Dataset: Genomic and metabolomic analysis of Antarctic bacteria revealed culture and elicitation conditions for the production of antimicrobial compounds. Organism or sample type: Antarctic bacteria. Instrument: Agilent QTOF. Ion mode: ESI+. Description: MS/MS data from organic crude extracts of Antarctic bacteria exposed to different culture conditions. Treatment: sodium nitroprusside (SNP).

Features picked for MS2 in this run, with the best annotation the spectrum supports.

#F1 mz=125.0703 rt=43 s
53.0376	12	C4H5+ (C2H4N2O lost)
54.0323	9	C3H4N+ (C3H5NO lost)
55.0161	10	C3H3O+ (C3H6N2 lost)
55.0519	10
56.0487	75	C3H6N+ (C3H3NO lost)
57.0537	10
66.0322	12	C4H4N+ (C2H5NO lost)
67.0525	5	C5H7+ (CH2N2O lost)
68.0470	8
69.0706	4
70.0627	15
71.0615	6	C3H7N2+ (C3H2O lost)
80.0470	6
82.0423	5
82.0644	11	C5H8N+ (HNCO lost)
83.0360	7
84.0084	4
86.0967	8
95.0577	10
96.0675	4
97.0755	100	C5H9N2+ (CO lost)
97.9531	5
98.0554	3
98.0791	7
107.0598	10	C6H7N2+ (H2O lost)
108.0671	6
113.0466	13
125.0709	85	C6H9N2O+ precursor
Which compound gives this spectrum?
Ion C6H9N2O+, likely [M+H]+ of C6H8N2O; structure open.
Ranked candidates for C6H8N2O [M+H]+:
  3,5-dimethyl-1H-pyridazin-6-one, Cc1cc(C)c(=O)[nH]n1: 24%
  2,6-dimethyl-2H-pyrazin-5-one, CC1=NC(C)C=NC1=O: 6%
  2-hydroxy-3,6-dimethylpyrazine, Cc1cnc(C)c(=O)[nH]1: 4%
  something else: 66%

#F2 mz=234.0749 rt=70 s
55.0180	3
73.0272	4
85.0288	6	C4H5O2+
86.0306	2
103.0388	10	C4H7O3+
117.0133	3
117.9596	2
120.0772	3
130.0344	3
132.0437	5	C8H6NO+
145.0839	6
148.0344	11
148.0719	6
162.0537	25	C9H8NO2+ (C3H4O2 lost)
170.0593	13	C11H8NO+ (CH2O2 + H2O lost)
176.0749	5
177.0924	5
178.0835	3
198.0526	100	C12H8NO2+ (2 H2O lost)
199.0585	14
201.0636	3
205.0591	3
216.0639	86	C12H10NO3+ (H2O lost)
217.0686	16
218.0650	3
234.0750	92	C12H12NO4+ precursor
What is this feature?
Tentative composition C12H12NO4+.

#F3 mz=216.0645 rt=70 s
51.0220	24	C4H3+
57.0320	4
65.0361	9
75.0179	9
77.0371	100	C6H5+
78.0394	4
89.0380	5	C7H5+
91.0557	4
92.0480	5	C6H6N+
95.0080	3
101.0394	10	C8H5+
102.0318	18
104.0464	6
105.0301	7
106.0551	3
115.0530	49	C9H7+
116.0561	5
117.0582	6
128.0435	4
130.0616	8
140.0482	6	C10H6N+ (C2H4O3 lost)
142.0606	4
143.0620	5
144.0764	3
146.0625	4
147.0641	4
147.0844	4
163.0478	5
Identity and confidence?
Tentative composition C12H10NO3+.

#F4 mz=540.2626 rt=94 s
69.0337	40	C4H5O+
87.0424	5	C4H7O2+
88.0485	2
143.0699	100	C7H11O3+
144.0750	7
155.0704	28	C8H11O3+
161.0851	5
185.0819	5	C9H13O4+
211.0918	9
212.0984	3
229.1068	17	C11H17O5+
241.1014	4	C19H13+
259.1185	7	C12H19O6+
315.1394	3
Annotation?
Ion C23H42NO13+, likely [M+NH4]+ of C23H38O13; structure open. Another ion of the same compound would help confirm this.

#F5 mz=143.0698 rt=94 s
57.0343	9	C3H5O+ (C4H6O2 lost)
60.0822	4
69.0332	100	C4H5O+ (C3H6O2 lost)
70.0343	6
87.0448	21	C4H7O2+ (C3H4O lost)
143.0703	27	C7H11O3+ precursor
Best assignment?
The ion is C7H11O3+.
Ranked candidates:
  Glycidyl methacrylate, C=C(C)C(=O)OCC1CO1 as [M+H]+: 28%
  3,3-dihydroxypropyl (E)-but-2-enoate, CC=CC(=O)OCCC(O)O as [M+H-H2O]+: 6%
  1,3-dihydroxypropan-2-yl (Z)-but-2-enoate, CC=CC(=O)OC(CO)CO as [M+H-H2O]+: 5%
  2,3-dihydroxypropyl 2-methylprop-2-enoate, C=C(C)C(=O)OCC(O)CO as [M+H-H2O]+: 5%
  3,3-dihydroxypropyl 2-methylprop-2-enoate, C=C(C)C(=O)OCCC(O)O as [M+H-H2O]+: 5%
  something else: 51%

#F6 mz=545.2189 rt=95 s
69.0336	95	C4H5O+
97.0643	17	C6H9O+
99.0414	12	C3H8NaO2+
139.0823	16
141.0643	23
155.0653	20
183.0618	22	C7H12NaO4+
195.0591	28
213.0728	18	C8H14NaO5+
236.0887	9
269.0952	100
270.1052	16
281.1002	31
282.0939	14
299.1023	45
300.1186	10
318.1261	5
319.1138	9	C15H20NaO6+
341.1066	2
355.1337	37	C15H24NaO8+
356.1300	33
385.1463	14
386.1442	8
441.1601	10
487.2278	10
545.2131	42	C23H38NaO13+ precursor
Identity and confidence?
Ion C23H38NaO13+, likely [M+Na]+ of C23H38O13; structure open.

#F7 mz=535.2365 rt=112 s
69.0329	100	C4H5O+
70.0648	3
87.0457	11
101.0586	14	C5H9O2+
102.0634	6
127.0749	29	C7H11O2+
141.0894	75	C8H13O2+
155.0665	82
159.0968	7
173.0820	31	C8H13O4+
178.0839	5
241.1035	6
259.1203	37
260.1272	5
268.0732	10
271.2128	3
277.1334	10
278.1290	5
345.1555	9	C16H25O8+
347.0706	8
372.2075	4
423.1010	7
431.0959	5
493.2219	6	C22H37O12+ (C2H2O lost)
495.0262	4
502.2241	5
518.2900	3
535.2413	8	C24H39O13+ precursor
Which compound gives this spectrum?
The ion is C24H39O13+. Another ion of the same compound would help confirm this.

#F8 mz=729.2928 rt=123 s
195.0635	1
213.0711	1
281.0995	2
367.1378	1
385.1430	1
453.1715	2
471.1798	1
539.2111	1
557.2141	1	C24H38NaO13+
625.2445	1
643.2586	1
729.2977	100	C32H50NaO17+ precursor
What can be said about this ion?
Ion C32H50NaO17+, likely [M+Na]+ of C32H50O17; structure open. Class: Carboxylic acids and derivatives.
Ranked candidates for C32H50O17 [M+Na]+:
  CC(O)CC(=O)OC(C)CC(=O)OC(C)CC(=O)OC(C)CC(=O)OC(C)CC(=O)OC(C)CC(=O)OC(C)CC(=O)OC(C)CC(=O)O (in silico): 23%
  something else: 77%

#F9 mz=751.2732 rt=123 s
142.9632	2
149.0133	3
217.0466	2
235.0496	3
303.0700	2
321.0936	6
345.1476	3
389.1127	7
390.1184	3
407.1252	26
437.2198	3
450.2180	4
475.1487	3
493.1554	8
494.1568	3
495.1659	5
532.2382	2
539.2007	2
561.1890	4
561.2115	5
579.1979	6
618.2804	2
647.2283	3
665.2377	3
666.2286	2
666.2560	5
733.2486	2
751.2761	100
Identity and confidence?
No annotation.

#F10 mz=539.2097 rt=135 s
117.0732	3
188.0674	3
195.0628	54
196.0643	7
197.0670	4
281.0992	100
282.1015	10
283.1014	4
367.1380	43
368.1354	11
369.1353	3
453.1682	18	C20H30NaO10+ (C4H6O2 lost)
454.1742	5
539.2097	12	C24H36NaO12+ precursor
Identity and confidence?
The ion is C24H36NaO12+.

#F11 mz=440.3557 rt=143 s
57.0677	4
71.0817	5
85.1007	6	C6H13+
86.1033	3
89.0572	10
91.0757	2
97.1024	3
127.8378	2
133.0881	24
177.1134	14
185.1892	3
221.1339	3
229.2213	3
283.1734	19	C12H27O7+
284.1778	2
423.2751	4
423.3282	100	C22H47O7+ (NH3 lost)
424.3339	24
424.4062	3
425.3274	3
438.0341	2
440.3567	50	C22H50NO7+ precursor
Identity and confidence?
The ion is C22H50NO7+. Class: Organooxygen compounds.

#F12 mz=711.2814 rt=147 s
69.0332	12	C4H5O+
83.0170	12
83.0808	11
86.0943	6
189.0956	13
195.0608	57	C8H12NaO4+
281.0935	52
282.1075	17
283.1241	4
367.1404	66	C18H23O8+
368.1304	15
453.1722	63
454.1702	11
455.1910	7
455.2205	4	C21H36NaO9+
509.7625	5
539.1990	29	C22H35O15+
540.2093	14
541.0101	5
542.8716	4
571.4911	10
625.2441	12
626.2331	2
711.2877	100	C32H48NaO16+ precursor
What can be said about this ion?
Ion C32H48NaO16+, likely [M+Na]+ of C32H48O16; structure open.
Ranked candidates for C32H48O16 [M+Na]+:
  CC1CC(=O)OC(C)CC(=O)OC(C)CC(=O)OC(C)CC(=O)OC(C)CC(=O)OC(C)CC(=O)OC(C)CC(=O)OC(C)CC(=O)O1: 45%
  CCC1OC(=O)C(CC)OC(=O)C(CC)OC(=O)C(CC)OC(=O)C(CC)OC(=O)C(CC)OC(=O)C(CC)OC(=O)C(CC)OC1=O: 8%
  something else: 47%

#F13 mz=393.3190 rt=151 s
57.0693	22	C4H9+
71.0854	7	C5H11+
72.0860	4
73.0669	6
85.1016	19	C6H13+
86.1018	6
89.0597	59
97.0998	5	C7H13+
99.1170	6	C7H15+
100.1181	3
125.1365	6
133.0868	64
134.0885	3
153.1016	3
155.1754	3
177.1119	14
179.1126	3
195.1149	6
199.2014	7
200.2129	3
227.2025	3
239.1475	58	C10H23O6+
240.1506	11
243.2319	15
287.2585	4
288.2577	3
349.2938	6
393.3211	100	C21H45O6+ precursor
Annotation?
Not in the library, but it fragments like Laureth-5 (CCCCCCCCCCCCOCCOCCOCCOCCOCCO) offset by -14.0157 = -CH2. (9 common, 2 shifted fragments) Likely C21H44O6, observed as [M+H]+. The scaffold is a hypothesis.
